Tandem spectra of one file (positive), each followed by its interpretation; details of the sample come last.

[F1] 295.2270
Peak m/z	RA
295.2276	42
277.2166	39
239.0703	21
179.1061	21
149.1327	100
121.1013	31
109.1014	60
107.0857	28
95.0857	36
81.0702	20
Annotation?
Ion formula C18H31O3+; adduct and structure open. Retention 10.1 min.
Annotated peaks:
  m/z 295.2276 precursor
  m/z 277.2166 C18H29O2+ (loss of H2O)
  m/z 179.1061 C11H15O2+ (loss of C7H16O)
  m/z 149.1327 C11H17+ (loss of C7H14O3)
  m/z 121.1013 C9H13+ (loss of C9H18O3)
  m/z 109.1014 C8H13+ (loss of C10H18O3)
  m/z 107.0857 C8H11+ (loss of C10H20O3)
  m/z 95.0857 C7H11+
  m/z 81.0702 C6H9+

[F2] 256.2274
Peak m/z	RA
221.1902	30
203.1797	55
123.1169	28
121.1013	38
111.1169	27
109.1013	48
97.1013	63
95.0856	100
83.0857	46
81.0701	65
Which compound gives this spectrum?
Ion formula C15H30NO2+; adduct and structure open. Retention 10.2 min.
Annotated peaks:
  m/z 221.1902 C15H25O+ (loss of H2O + NH3)
  m/z 203.1797 C15H23+ (loss of 2 H2O + NH3)
  m/z 123.1169 C9H15+ (loss of C6H15NO2)
  m/z 121.1013 C9H13+ (loss of C6H17NO2)
  m/z 111.1169 C8H15+ (loss of C7H15NO2)
  m/z 109.1013 C8H13+ (loss of C7H17NO2)
  m/z 97.1013 C7H13+ (loss of C8H17NO2)
  m/z 95.0856 C7H11+ (loss of C8H19NO2)
  m/z 83.0857 C6H11+ (loss of C9H19NO2)
  m/z 81.0701 C6H9+ (loss of C9H21NO2)

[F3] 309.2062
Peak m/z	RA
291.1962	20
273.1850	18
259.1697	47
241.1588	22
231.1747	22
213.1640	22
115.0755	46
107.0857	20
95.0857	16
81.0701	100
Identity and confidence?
Ion formula C18H29O4+; adduct and structure open. Retention 10.2 min.
Annotated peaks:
  m/z 291.1962 C18H27O3+ (loss of H2O)
  m/z 273.1850 C18H25O2+ (loss of 2 H2O)
  m/z 259.1697 C17H23O2+ (loss of CH6O2)
  m/z 241.1588 C17H21O+ (loss of CH8O3)
  m/z 231.1747 C16H23O+ (loss of C2H6O3)
  m/z 213.1640 C16H21+ (loss of C2H8O4)
  m/z 115.0755 C6H11O2+ (loss of C12H18O2)
  m/z 107.0857 C8H11+
  m/z 95.0857 C7H11+
  m/z 81.0701 C6H9+

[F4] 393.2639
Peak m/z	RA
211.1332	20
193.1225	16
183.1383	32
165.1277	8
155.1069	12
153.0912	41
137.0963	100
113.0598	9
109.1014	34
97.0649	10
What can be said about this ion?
Ion formula C23H37O5+; adduct and structure open. Retention 10.2 min.
Annotated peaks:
  m/z 211.1332 C12H19O3+ (loss of C11H18O2)
  m/z 193.1225 C12H17O2+
  m/z 183.1383 C11H19O2+
  m/z 165.1277 C11H17O+
  m/z 155.1069 C9H15O2+
  m/z 153.0912 C9H13O2+
  m/z 137.0963 C9H13O+
  m/z 113.0598 C6H9O2+
  m/z 109.1014 C8H13+
  m/z 97.0649 C6H9O+

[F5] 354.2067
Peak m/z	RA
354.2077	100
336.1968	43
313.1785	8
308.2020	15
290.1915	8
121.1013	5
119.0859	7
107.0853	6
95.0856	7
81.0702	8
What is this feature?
Ion formula C22H28NO3+; adduct and structure open. Retention 10.2 min.
Annotated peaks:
  m/z 354.2077 precursor
  m/z 336.1968 C22H26NO2+ (loss of H2O)
  m/z 308.2020 C21H26NO+ (loss of CH2O2)
  m/z 290.1915 C21H24N+ (loss of CH2O2 + H2O)
  m/z 121.1013 C9H13+
  m/z 119.0859 C9H11+
  m/z 107.0853 C8H11+
  m/z 95.0856 C7H11+
  m/z 81.0702 C6H9+

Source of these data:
Source given for the study: environmental samples
MS platform: Q Exactive
Study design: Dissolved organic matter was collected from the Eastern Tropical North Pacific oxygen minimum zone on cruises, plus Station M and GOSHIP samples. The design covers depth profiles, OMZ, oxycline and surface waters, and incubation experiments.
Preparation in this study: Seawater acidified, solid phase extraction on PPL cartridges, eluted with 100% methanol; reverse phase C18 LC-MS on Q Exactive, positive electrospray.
Extract: solid phase extraction (PPL), methanol
Method: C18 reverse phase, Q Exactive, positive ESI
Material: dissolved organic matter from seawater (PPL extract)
Title: Lab ETNP 2017 and 2018
